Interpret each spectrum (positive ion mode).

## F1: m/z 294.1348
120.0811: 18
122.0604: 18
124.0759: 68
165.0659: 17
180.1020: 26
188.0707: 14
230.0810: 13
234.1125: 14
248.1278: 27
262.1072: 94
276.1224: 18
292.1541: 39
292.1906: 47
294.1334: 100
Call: Composition C15H20NO5+; not identified further. Confidence 1.00. Elutes at 4.2 min.
Peak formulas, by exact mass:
m/z 120.0811 C8H10N+
m/z 122.0604 C7H8NO+
m/z 124.0759 C7H10NO+
m/z 180.1020 C10H14NO2+
m/z 188.0707 C11H10NO2+
m/z 230.0810 C13H12NO3+ (C2H8O2 lost)
m/z 234.1125 C13H16NO3+ (C2H4O2 lost)
m/z 248.1278 C14H18NO3+ (CH2O2 lost)
m/z 262.1072 C14H16NO4+ (CH4O lost)
m/z 276.1224 C15H18NO4+ (H2O lost)
m/z 294.1334 precursor

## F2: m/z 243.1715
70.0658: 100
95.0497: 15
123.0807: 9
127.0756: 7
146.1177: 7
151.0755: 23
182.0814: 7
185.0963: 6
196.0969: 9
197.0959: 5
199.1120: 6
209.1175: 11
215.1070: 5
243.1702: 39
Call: Likely formula C12H22N2O3 ([M+H]+, ion C12H23N2O3+). Confidence 0.98. Elutes at 4.3 min.
Peak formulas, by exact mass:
m/z 70.0658 C4H8N+
m/z 95.0497 C6H7O+
m/z 123.0807 C8H11O+
m/z 127.0756 C7H11O2+
m/z 146.1177 C7H16NO2+ (C5H7NO lost)
m/z 151.0755 C9H11O2+ (C3H12N2O lost)
m/z 243.1702 precursor

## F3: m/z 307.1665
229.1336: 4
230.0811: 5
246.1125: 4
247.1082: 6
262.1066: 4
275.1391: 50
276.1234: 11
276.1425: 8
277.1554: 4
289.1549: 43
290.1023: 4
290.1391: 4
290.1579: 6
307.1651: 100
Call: Likely formula C16H22N2O4 ([M+H]+, ion C16H23N2O4+). Confidence 0.81. Elutes at 4.2 min.
Peak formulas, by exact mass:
m/z 229.1336 C14H17N2O+ (C2H6O3 lost)
m/z 230.0811 C13H12NO3+ (C3H11NO lost)
m/z 246.1125 C14H16NO3+ (C2H7NO lost)
m/z 247.1082 C13H15N2O3+ (C3H8O lost)
m/z 262.1066 C14H16NO4+ (C2H7N lost)
m/z 275.1391 C15H19N2O3+ (CH4O lost)
m/z 276.1234 C15H18NO4+ (CH5N lost)
m/z 277.1554 C15H21N2O3+ (CH2O lost)
m/z 289.1549 C16H21N2O3+ (H2O lost)
m/z 290.1391 C16H20NO4+ (NH3 lost)
m/z 307.1651 precursor

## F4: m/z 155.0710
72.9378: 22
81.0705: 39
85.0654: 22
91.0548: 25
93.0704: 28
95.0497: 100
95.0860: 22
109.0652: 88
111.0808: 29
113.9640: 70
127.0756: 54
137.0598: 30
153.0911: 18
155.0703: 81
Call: Composition C8H11O3+; not identified further. Confidence 0.99. Elutes at 4.3 min.
Peak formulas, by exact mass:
m/z 81.0705 C6H9+ (C2H2O3 lost)
m/z 85.0654 C5H9O+ (C3H2O2 lost)
m/z 91.0548 C7H7+ (CH2O2 + H2O lost)
m/z 93.0704 C7H9+ (CH2O3 lost)
m/z 95.0497 C6H7O+ (C2H4O2 lost)
m/z 109.0652 C7H9O+ (CH2O2 lost)
m/z 111.0808 C7H11O+ (CO2 lost)
m/z 127.0756 C7H11O2+ (CO lost)
m/z 137.0598 C8H9O2+ (H2O lost)
m/z 155.0703 precursor

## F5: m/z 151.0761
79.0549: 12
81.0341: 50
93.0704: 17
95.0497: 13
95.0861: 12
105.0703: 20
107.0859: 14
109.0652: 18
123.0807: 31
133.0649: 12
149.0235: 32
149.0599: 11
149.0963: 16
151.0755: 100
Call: Composition C9H11O2+; not identified further. Confidence 0.98. Elutes at 4.3 min.
Peak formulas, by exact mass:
m/z 79.0549 C6H7+ (C3H4O2 lost)
m/z 81.0341 C5H5O+ (C4H6O lost)
m/z 93.0704 C7H9+ (C2H2O2 lost)
m/z 95.0497 C6H7O+ (C3H4O lost)
m/z 95.0861 C7H11+ (C2O2 lost)
m/z 105.0703 C8H9+ (CH2O2 lost)
m/z 107.0859 C8H11+ (CO2 lost)
m/z 109.0652 C7H9O+ (C2H2O lost)
m/z 123.0807 C8H11O+ (CO lost)
m/z 133.0649 C9H9O+ (H2O lost)
m/z 151.0755 precursor

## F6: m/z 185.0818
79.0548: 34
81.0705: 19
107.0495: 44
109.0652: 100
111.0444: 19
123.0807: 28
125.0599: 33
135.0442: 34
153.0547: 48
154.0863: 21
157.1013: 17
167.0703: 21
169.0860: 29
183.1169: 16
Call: Composition C9H13O4+; not identified further. Confidence 1.00. Elutes at 4.5 min.
Peak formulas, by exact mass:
m/z 79.0548 C6H7+
m/z 81.0705 C6H9+
m/z 107.0495 C7H7O+ (C2H6O3 lost)
m/z 109.0652 C7H9O+ (C2H4O3 lost)
m/z 111.0444 C6H7O2+ (C3H6O2 lost)
m/z 123.0807 C8H11O+ (CH2O3 lost)
m/z 125.0599 C7H9O2+ (C2H4O2 lost)
m/z 135.0442 C8H7O2+ (CH6O2 lost)
m/z 153.0547 C8H9O3+ (CH4O lost)
m/z 167.0703 C9H11O3+ (H2O lost)

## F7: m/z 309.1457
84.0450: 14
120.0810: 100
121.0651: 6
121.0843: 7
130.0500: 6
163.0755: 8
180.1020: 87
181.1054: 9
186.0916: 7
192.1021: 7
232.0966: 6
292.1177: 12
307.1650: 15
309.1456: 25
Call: Likely formula C15H20N2O5 ([M+H]+, ion C15H21N2O5+). Likely class: Carboxylic acids and derivatives. Confidence 0.97. Elutes at 4.4 min.
Peak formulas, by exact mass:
m/z 84.0450 C4H6NO+
m/z 120.0810 C8H10N+
m/z 121.0651 C8H9O+
m/z 130.0500 C5H8NO3+
m/z 163.0755 C10H11O2+
m/z 180.1020 C10H14NO2+
m/z 186.0916 C12H12NO+
m/z 192.1021 C11H14NO2+
m/z 232.0966 C13H14NO3+ (C2H7NO2 lost)
m/z 292.1177 C15H18NO5+ (NH3 lost)
m/z 309.1456 precursor
Ranked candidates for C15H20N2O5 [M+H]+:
COC(=O)C(Cc1ccccc1)NC(=O)CCC(N)C(=O)O (in silico), p=0.23
none of these, p=0.77

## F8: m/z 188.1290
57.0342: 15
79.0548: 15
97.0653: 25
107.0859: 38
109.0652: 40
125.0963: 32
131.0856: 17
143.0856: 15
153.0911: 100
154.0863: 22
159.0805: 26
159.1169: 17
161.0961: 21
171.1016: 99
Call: Composition C9H18NO3+; not identified further. Confidence 1.00. Elutes at 4.5 min.
Peak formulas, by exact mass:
m/z 57.0342 C3H5O+
m/z 79.0548 C6H7+
m/z 97.0653 C6H9O+ (C3H9NO2 lost)
m/z 107.0859 C8H11+ (CH7NO3 lost)
m/z 109.0652 C7H9O+ (C2H9NO2 lost)
m/z 125.0963 C8H13O+ (CH5NO2 lost)
m/z 153.0911 C9H13O2+ (H2O + NH3 lost)
m/z 154.0863 C8H12NO2+ (CH6O lost)
m/z 171.1016 C9H15O3+ (NH3 lost)

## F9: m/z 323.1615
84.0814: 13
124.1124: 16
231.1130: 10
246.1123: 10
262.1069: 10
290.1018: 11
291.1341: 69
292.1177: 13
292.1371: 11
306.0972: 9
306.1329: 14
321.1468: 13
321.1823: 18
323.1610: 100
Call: Likely formula C16H19NO5 ([M+NH4]+, ion C16H23N2O5+). Confidence 0.85. Elutes at 4.2 min.
Peak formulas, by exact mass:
m/z 84.0814 C5H10N+
m/z 124.1124 C8H14N+
m/z 231.1130 C13H15N2O2+ (C3H8O3 lost)
m/z 246.1123 C14H16NO3+ (C2H7NO2 lost)
m/z 262.1069 C14H16NO4+ (C2H7NO lost)
m/z 291.1341 C15H19N2O4+ (CH4O lost)
m/z 292.1177 C15H18NO5+ (CH5N lost)
m/z 306.1329 C16H20NO5+ (NH3 lost)
m/z 323.1610 precursor

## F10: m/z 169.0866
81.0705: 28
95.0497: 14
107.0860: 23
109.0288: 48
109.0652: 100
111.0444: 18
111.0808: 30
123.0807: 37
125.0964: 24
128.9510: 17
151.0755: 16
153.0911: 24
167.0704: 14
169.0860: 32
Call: Composition C9H13O3+; not identified further. Confidence 0.99. Elutes at 4.5 min.
Peak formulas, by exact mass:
m/z 81.0705 C6H9+ (C3H4O3 lost)
m/z 95.0497 C6H7O+ (C3H6O2 lost)
m/z 107.0860 C8H11+ (CH2O3 lost)
m/z 109.0288 C6H5O2+ (C3H8O lost)
m/z 109.0652 C7H9O+ (C2H4O2 lost)
m/z 111.0444 C6H7O2+ (C3H6O lost)
m/z 111.0808 C7H11O+ (C2H2O2 lost)
m/z 123.0807 C8H11O+ (CH2O2 lost)
m/z 125.0964 C8H13O+ (CO2 lost)
m/z 151.0755 C9H11O2+ (H2O lost)
m/z 169.0860 precursor

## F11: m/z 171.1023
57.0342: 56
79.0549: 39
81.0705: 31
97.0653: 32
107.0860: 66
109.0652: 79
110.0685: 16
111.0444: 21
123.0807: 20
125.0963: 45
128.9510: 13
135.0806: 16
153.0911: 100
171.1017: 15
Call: Composition C9H15O3+; not identified further. Confidence 1.00. Elutes at 4.5 min.
Peak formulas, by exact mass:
m/z 57.0342 C3H5O+
m/z 79.0549 C6H7+ (C3H8O3 lost)
m/z 81.0705 C6H9+ (C3H6O3 lost)
m/z 97.0653 C6H9O+ (C3H6O2 lost)
m/z 107.0860 C8H11+ (CH2O2 + H2O lost)
m/z 109.0652 C7H9O+ (C2H6O2 lost)
m/z 111.0444 C6H7O2+ (C3H8O lost)
m/z 123.0807 C8H11O+ (CH4O2 lost)
m/z 125.0963 C8H13O+ (CH2O2 lost)
m/z 135.0806 C9H11O+ (2 H2O lost)
m/z 153.0911 C9H13O2+ (H2O lost)
m/z 171.1017 precursor

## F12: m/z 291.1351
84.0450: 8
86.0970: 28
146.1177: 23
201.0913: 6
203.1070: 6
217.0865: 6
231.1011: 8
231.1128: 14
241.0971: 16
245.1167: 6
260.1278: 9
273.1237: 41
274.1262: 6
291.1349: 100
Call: Composition C15H19N2O4+; not identified further. Confidence 0.92. Elutes at 4.5 min.
Peak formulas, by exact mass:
m/z 84.0450 C4H6NO+
m/z 86.0970 C5H12N+
m/z 201.0913 C13H13O2+ (C2H6N2O2 lost)
m/z 203.1070 C13H15O2+ (C2H4N2O2 lost)
m/z 217.0865 C13H13O3+ (C2H6N2O lost)
m/z 231.1011 C14H15O3+ (CH4N2O lost)
m/z 231.1128 C13H15N2O2+ (C2H4O2 lost)
m/z 241.0971 C14H13N2O2+ (CH6O2 lost)
m/z 273.1237 C15H17N2O3+ (H2O lost)
m/z 291.1349 precursor

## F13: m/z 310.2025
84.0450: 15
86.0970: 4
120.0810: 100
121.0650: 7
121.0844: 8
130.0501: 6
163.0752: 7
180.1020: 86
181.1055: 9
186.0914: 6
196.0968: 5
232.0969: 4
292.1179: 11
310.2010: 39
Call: Composition C17H28NO4+; not identified further. Confidence 0.94. Elutes at 4.4 min.
Peak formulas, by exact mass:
m/z 84.0450 C4H6NO+
m/z 86.0970 C5H12N+
m/z 120.0810 C8H10N+
m/z 121.0650 C8H9O+
m/z 130.0501 C5H8NO3+
m/z 163.0752 C10H11O2+
m/z 180.1020 C10H14NO2+
m/z 196.0968 C10H14NO3+
m/z 310.2010 precursor

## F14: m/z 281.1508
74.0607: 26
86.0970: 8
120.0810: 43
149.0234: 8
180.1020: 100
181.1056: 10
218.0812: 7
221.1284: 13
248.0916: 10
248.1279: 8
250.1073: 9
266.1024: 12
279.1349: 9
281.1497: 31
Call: Likely formula C14H20N2O4 ([M+H]+, ion C14H21N2O4+). Likely class: Carboxylic acids and derivatives. Confidence 0.93. Elutes at 4.3 min.
Peak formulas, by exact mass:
m/z 74.0607 C3H8NO+
m/z 86.0970 C5H12N+
m/z 120.0810 C8H10N+
m/z 149.0234 C8H5O3+
m/z 180.1020 C10H14NO2+
m/z 218.0812 C12H12NO3+ (C2H9NO lost)
m/z 221.1284 C12H17N2O2+ (C2H4O2 lost)
m/z 250.1073 C13H16NO4+ (CH5N lost)
m/z 281.1497 precursor
Ranked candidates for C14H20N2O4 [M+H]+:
COC(=O)C(Cc1ccccc1)NC(=O)C(N)C(C)O (in silico), p=0.21
none of these, p=0.79

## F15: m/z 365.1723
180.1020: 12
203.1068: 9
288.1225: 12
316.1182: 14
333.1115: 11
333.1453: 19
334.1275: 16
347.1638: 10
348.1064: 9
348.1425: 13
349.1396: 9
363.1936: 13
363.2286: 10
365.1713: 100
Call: Likely formula C18H21NO6 ([M+NH4]+, ion C18H25N2O6+). Confidence 0.94. Elutes at 4.2 min.
Peak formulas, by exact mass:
m/z 180.1020 C10H14NO2+
m/z 203.1068 C13H15O2+
m/z 288.1225 C16H18NO4+ (C2H7NO2 lost)
m/z 316.1182 C17H18NO5+ (CH7NO lost)
m/z 333.1453 C17H21N2O5+ (CH4O lost)
m/z 334.1275 C17H20NO6+ (CH5N lost)
m/z 349.1396 C17H21N2O6+ (CH4 lost)
m/z 365.1713 precursor

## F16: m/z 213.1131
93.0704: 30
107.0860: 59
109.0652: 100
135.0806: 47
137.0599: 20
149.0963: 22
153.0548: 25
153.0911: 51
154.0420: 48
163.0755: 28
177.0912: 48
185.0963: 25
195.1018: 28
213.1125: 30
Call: Likely formula C11H16O4 ([M+H]+, ion C11H17O4+). Confidence 0.92. Elutes at 4.2 min.
Peak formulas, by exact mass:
m/z 93.0704 C7H9+
m/z 107.0860 C8H11+
m/z 109.0652 C7H9O+
m/z 135.0806 C9H11O+ (C2H6O3 lost)
m/z 137.0599 C8H9O2+ (C3H8O2 lost)
m/z 149.0963 C10H13O+ (CH2O2 + H2O lost)
m/z 153.0548 C8H9O3+ (C3H8O lost)
m/z 153.0911 C9H13O2+ (C2H4O2 lost)
m/z 163.0755 C10H11O2+ (CH6O2 lost)
m/z 177.0912 C11H13O2+ (2 H2O lost)
m/z 195.1018 C11H15O3+ (H2O lost)
m/z 213.1125 precursor

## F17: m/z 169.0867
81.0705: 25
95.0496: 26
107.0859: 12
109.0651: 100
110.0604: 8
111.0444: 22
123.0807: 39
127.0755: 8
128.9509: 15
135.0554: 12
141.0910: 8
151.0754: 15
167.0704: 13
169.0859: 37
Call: Composition C9H13O3+; not identified further. Confidence 1.00. Elutes at 4.3 min.
Peak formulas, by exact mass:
m/z 81.0705 C6H9+ (C3H4O3 lost)
m/z 95.0496 C6H7O+ (C3H6O2 lost)
m/z 107.0859 C8H11+ (CH2O3 lost)
m/z 109.0651 C7H9O+ (C2H4O2 lost)
m/z 111.0444 C6H7O2+ (C3H6O lost)
m/z 123.0807 C8H11O+ (CH2O2 lost)
m/z 127.0755 C7H11O2+ (C2H2O lost)
m/z 141.0910 C8H13O2+ (CO lost)
m/z 151.0754 C9H11O2+ (H2O lost)
m/z 169.0859 precursor

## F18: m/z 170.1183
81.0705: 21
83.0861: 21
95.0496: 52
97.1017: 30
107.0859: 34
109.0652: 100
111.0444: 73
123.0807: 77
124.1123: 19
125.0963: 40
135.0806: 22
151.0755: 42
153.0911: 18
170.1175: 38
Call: Composition C9H16NO2+; not identified further. Confidence 1.00. Elutes at 4.2 min.
Peak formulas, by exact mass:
m/z 81.0705 C6H9+ (C3H7NO2 lost)
m/z 83.0861 C6H11+ (C3H5NO2 lost)
m/z 95.0496 C6H7O+ (C3H9NO lost)
m/z 97.1017 C7H13+ (C2H3NO2 lost)
m/z 107.0859 C8H11+ (CH5NO2 lost)
m/z 109.0652 C7H9O+ (C2H7NO lost)
m/z 111.0444 C6H7O2+ (C3H9N lost)
m/z 123.0807 C8H11O+ (CH5NO lost)
m/z 125.0963 C8H13O+ (CH3NO lost)
m/z 135.0806 C9H11O+ (H2O + NH3 lost)
m/z 153.0911 C9H13O2+ (NH3 lost)
m/z 170.1175 precursor

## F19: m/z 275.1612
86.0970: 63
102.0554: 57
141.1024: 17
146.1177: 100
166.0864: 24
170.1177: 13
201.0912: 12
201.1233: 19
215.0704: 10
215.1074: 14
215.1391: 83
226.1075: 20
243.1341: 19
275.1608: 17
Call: Likely formula C12H22N2O5 ([M+H]+, ion C12H23N2O5+). Likely class: Carboxylic acids and derivatives. Confidence 0.97. Elutes at 4.4 min.
Peak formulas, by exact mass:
m/z 86.0970 C5H12N+
m/z 102.0554 C4H8NO2+
m/z 141.1024 C7H13N2O+
m/z 146.1177 C7H16NO2+
m/z 166.0864 C9H12NO2+
m/z 170.1177 C9H16NO2+
m/z 201.1233 C9H17N2O3+ (C3H6O2 lost)
m/z 215.1391 C10H19N2O3+ (C2H4O2 lost)
m/z 226.1075 C11H16NO4+ (CH7NO lost)
m/z 243.1341 C11H19N2O4+ (CH4O lost)
m/z 275.1608 precursor

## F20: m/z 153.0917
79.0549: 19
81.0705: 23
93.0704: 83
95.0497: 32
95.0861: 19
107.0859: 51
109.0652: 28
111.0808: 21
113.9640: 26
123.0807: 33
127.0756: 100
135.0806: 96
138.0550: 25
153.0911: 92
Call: Composition C9H13O2+; not identified further. Confidence 1.00. Elutes at 4.2 min.
Peak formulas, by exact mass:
m/z 79.0549 C6H7+ (C3H6O2 lost)
m/z 81.0705 C6H9+ (C3H4O2 lost)
m/z 93.0704 C7H9+ (C2H4O2 lost)
m/z 95.0497 C6H7O+ (C3H6O lost)
m/z 95.0861 C7H11+ (C2H2O2 lost)
m/z 107.0859 C8H11+ (CH2O2 lost)
m/z 109.0652 C7H9O+ (C2H4O lost)
m/z 111.0808 C7H11O+ (C2H2O lost)
m/z 123.0807 C8H11O+ (CH2O lost)
m/z 127.0756 C7H11O2+ (C2H2 lost)
m/z 135.0806 C9H11O+ (H2O lost)
m/z 153.0911 precursor

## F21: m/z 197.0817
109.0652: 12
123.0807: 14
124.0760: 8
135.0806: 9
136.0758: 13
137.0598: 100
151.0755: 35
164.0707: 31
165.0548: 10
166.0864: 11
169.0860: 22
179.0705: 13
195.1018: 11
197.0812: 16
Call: Composition C10H13O4+; not identified further. Confidence 1.00. Elutes at 4.5 min.
Peak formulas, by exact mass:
m/z 109.0652 C7H9O+ (C3H4O3 lost)
m/z 123.0807 C8H11O+ (C2H2O3 lost)
m/z 135.0806 C9H11O+ (CH2O3 lost)
m/z 137.0598 C8H9O2+ (C2H4O2 lost)
m/z 151.0755 C9H11O2+ (CH2O2 lost)
m/z 165.0548 C9H9O3+ (CH4O lost)
m/z 169.0860 C9H13O3+ (CO lost)
m/z 179.0705 C10H11O3+ (H2O lost)
m/z 197.0812 precursor

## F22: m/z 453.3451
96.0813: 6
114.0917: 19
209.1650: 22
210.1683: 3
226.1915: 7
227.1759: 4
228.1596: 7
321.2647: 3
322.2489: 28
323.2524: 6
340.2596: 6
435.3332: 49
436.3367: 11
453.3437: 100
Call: Composition C24H45N4O4+; not identified further. Likely class: Lactams. Confidence 0.98. Elutes at 4.4 min.
Peak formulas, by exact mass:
m/z 96.0813 C6H10N+
m/z 114.0917 C6H12NO+
m/z 209.1650 C12H21N2O+
m/z 226.1915 C12H24N3O+
m/z 227.1759 C12H23N2O2+
m/z 228.1596 C12H22NO3+
m/z 321.2647 C18H33N4O+
m/z 322.2489 C18H32N3O2+
m/z 340.2596 C18H34N3O3+
m/z 435.3332 C24H43N4O3+ (H2O lost)
m/z 453.3437 precursor

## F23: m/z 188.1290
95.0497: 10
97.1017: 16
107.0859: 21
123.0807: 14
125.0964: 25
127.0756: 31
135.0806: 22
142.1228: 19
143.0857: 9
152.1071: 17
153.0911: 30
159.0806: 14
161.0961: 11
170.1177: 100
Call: Likely formula C9H17NO3 ([M+H]+, ion C9H18NO3+). Likely class: Fatty Acyls. Confidence 0.92. Elutes at 4.2 min.
Peak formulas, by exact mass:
m/z 95.0497 C6H7O+ (C3H11NO2 lost)
m/z 97.1017 C7H13+ (C2H5NO3 lost)
m/z 107.0859 C8H11+ (CH7NO3 lost)
m/z 123.0807 C8H11O+ (CH7NO2 lost)
m/z 125.0964 C8H13O+ (CH5NO2 lost)
m/z 127.0756 C7H11O2+ (C2H7NO lost)
m/z 135.0806 C9H11O+ (2 H2O + NH3 lost)
m/z 142.1228 C8H16NO+ (CH2O2 lost)
m/z 152.1071 C9H14NO+ (2 H2O lost)
m/z 153.0911 C9H13O2+ (H2O + NH3 lost)
m/z 170.1177 C9H16NO2+ (H2O lost)
Ranked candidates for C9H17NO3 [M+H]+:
9-amino-9-oxononanoic acid, NC(=O)CCCCCCCC(=O)O, p=0.37
8-amino-7-oxononanoic acid, CC(N)C(=O)CCCCCC(=O)O, p=0.07
8-amino-2-methyl-8-oxooctanoic acid, CC(CCCCCC(N)=O)C(=O)O, p=0.05
none of these, p=0.51

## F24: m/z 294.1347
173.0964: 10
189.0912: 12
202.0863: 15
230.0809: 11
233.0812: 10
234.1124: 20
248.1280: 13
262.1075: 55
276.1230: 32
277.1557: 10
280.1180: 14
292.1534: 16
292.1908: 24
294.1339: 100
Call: Composition C15H20NO5+; not identified further. Confidence 1.00. Elutes at 4.5 min.
Peak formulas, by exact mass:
m/z 173.0964 C12H13O+
m/z 189.0912 C12H13O2+
m/z 202.0863 C12H12NO2+ (C3H8O3 lost)
m/z 230.0809 C13H12NO3+ (C2H8O2 lost)
m/z 233.0812 C13H13O4+ (C2H7NO lost)
m/z 234.1124 C13H16NO3+ (C2H4O2 lost)
m/z 248.1280 C14H18NO3+ (CH2O2 lost)
m/z 262.1075 C14H16NO4+ (CH4O lost)
m/z 276.1230 C15H18NO4+ (H2O lost)
m/z 280.1180 C14H18NO5+ (CH2 lost)
m/z 294.1339 precursor

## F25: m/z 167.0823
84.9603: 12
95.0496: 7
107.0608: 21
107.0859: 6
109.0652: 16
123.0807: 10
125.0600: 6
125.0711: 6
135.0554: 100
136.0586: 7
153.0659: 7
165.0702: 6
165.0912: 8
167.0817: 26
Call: Likely formula C8H10N2O2 ([M+H]+, ion C8H11N2O2+). Confidence 0.98. Elutes at 4.3 min.
Peak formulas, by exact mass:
m/z 95.0496 C6H7O+ (C2H4N2O lost)
m/z 107.0608 C6H7N2+ (C2H4O2 lost)
m/z 109.0652 C7H9O+ (CH2N2O lost)
m/z 125.0600 C7H9O2+ (CH2N2 lost)
m/z 125.0711 C6H9N2O+ (C2H2O lost)
m/z 135.0554 C7H7N2O+ (CH4O lost)
m/z 153.0659 C7H9N2O2+ (CH2 lost)
m/z 167.0817 precursor

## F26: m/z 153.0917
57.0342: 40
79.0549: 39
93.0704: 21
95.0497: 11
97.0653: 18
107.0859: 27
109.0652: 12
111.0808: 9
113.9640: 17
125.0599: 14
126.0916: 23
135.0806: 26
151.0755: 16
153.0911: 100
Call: Composition C9H13O2+; not identified further. Confidence 1.00. Elutes at 4.5 min.
Peak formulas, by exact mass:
m/z 57.0342 C3H5O+ (C6H8O lost)
m/z 79.0549 C6H7+ (C3H6O2 lost)
m/z 93.0704 C7H9+ (C2H4O2 lost)
m/z 95.0497 C6H7O+ (C3H6O lost)
m/z 97.0653 C6H9O+ (C3H4O lost)
m/z 107.0859 C8H11+ (CH2O2 lost)
m/z 109.0652 C7H9O+ (C2H4O lost)
m/z 111.0808 C7H11O+ (C2H2O lost)
m/z 125.0599 C7H9O2+ (C2H4 lost)
m/z 135.0806 C9H11O+ (H2O lost)
m/z 153.0911 precursor

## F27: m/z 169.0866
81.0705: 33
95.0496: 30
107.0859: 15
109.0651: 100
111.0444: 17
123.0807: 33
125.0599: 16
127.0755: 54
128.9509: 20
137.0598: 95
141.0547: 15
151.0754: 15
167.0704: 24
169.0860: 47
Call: Composition C9H13O3+; not identified further. Confidence 1.00. Elutes at 4.4 min.
Peak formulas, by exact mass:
m/z 81.0705 C6H9+ (C3H4O3 lost)
m/z 95.0496 C6H7O+ (C3H6O2 lost)
m/z 107.0859 C8H11+ (CH2O3 lost)
m/z 109.0651 C7H9O+ (C2H4O2 lost)
m/z 111.0444 C6H7O2+ (C3H6O lost)
m/z 123.0807 C8H11O+ (CH2O2 lost)
m/z 125.0599 C7H9O2+ (C2H4O lost)
m/z 127.0755 C7H11O2+ (C2H2O lost)
m/z 137.0598 C8H9O2+ (CH4O lost)
m/z 141.0547 C7H9O3+ (C2H4 lost)
m/z 151.0754 C9H11O2+ (H2O lost)
m/z 169.0860 precursor

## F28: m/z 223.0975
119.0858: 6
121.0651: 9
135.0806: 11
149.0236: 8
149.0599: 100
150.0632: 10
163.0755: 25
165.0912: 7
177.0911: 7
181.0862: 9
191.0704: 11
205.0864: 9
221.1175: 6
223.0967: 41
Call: Composition C12H15O4+; not identified further. Confidence 1.00. Elutes at 4.5 min.
Peak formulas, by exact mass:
m/z 119.0858 C9H11+
m/z 121.0651 C8H9O+
m/z 135.0806 C9H11O+ (C3H4O3 lost)
m/z 149.0236 C8H5O3+ (C4H10O lost)
m/z 149.0599 C9H9O2+ (C3H6O2 lost)
m/z 163.0755 C10H11O2+ (C2H4O2 lost)
m/z 165.0912 C10H13O2+ (C2H2O2 lost)
m/z 177.0911 C11H13O2+ (CH2O2 lost)
m/z 181.0862 C10H13O3+ (C2H2O lost)
m/z 191.0704 C11H11O3+ (CH4O lost)
m/z 205.0864 C12H13O3+ (H2O lost)
m/z 223.0967 precursor

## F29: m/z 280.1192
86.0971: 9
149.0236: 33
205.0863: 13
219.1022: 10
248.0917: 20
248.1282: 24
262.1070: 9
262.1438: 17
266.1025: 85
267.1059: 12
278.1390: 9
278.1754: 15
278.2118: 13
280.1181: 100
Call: Composition C14H18NO5+; not identified further. Confidence 0.97. Elutes at 4.5 min.
Peak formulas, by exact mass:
m/z 86.0971 C5H12N+
m/z 149.0236 C8H5O3+
m/z 205.0863 C12H13O3+ (C2H5NO2 lost)
m/z 219.1022 C13H15O3+ (CH3NO2 lost)
m/z 248.0917 C13H14NO4+ (CH4O lost)
m/z 262.1070 C14H16NO4+ (H2O lost)
m/z 266.1025 C13H16NO5+ (CH2 lost)
m/z 280.1181 precursor

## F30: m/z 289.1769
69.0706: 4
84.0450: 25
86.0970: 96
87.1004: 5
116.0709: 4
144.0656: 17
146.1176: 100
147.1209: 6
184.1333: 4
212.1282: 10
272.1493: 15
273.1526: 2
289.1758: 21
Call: Likely formula C13H24N2O5 ([M+H]+, ion C13H25N2O5+). Likely class: Carboxylic acids and derivatives. Confidence 1.00. Elutes at 4.5 min.
Peak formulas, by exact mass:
m/z 84.0450 C4H6NO+
m/z 86.0970 C5H12N+
m/z 144.0656 C6H10NO3+
m/z 146.1176 C7H16NO2+
m/z 184.1333 C10H18NO2+
m/z 212.1282 C11H18NO3+ (C2H7NO2 lost)
m/z 272.1493 C13H22NO5+ (NH3 lost)
m/z 289.1758 precursor
Ranked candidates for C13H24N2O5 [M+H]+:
COC(=O)C(N)CCC(=O)NC(CC(C)C)C(=O)OC (in silico), p=0.13
none of these, p=0.87

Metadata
Listed for the study as a whole: Synechococcus, environmental samples
Acquired on: Q Exactive HF-X
Preparation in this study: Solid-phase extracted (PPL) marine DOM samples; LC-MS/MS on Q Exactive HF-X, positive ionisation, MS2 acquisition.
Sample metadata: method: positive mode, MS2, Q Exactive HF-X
Study: DOM Interlab-LCMS 2021 - lab 18
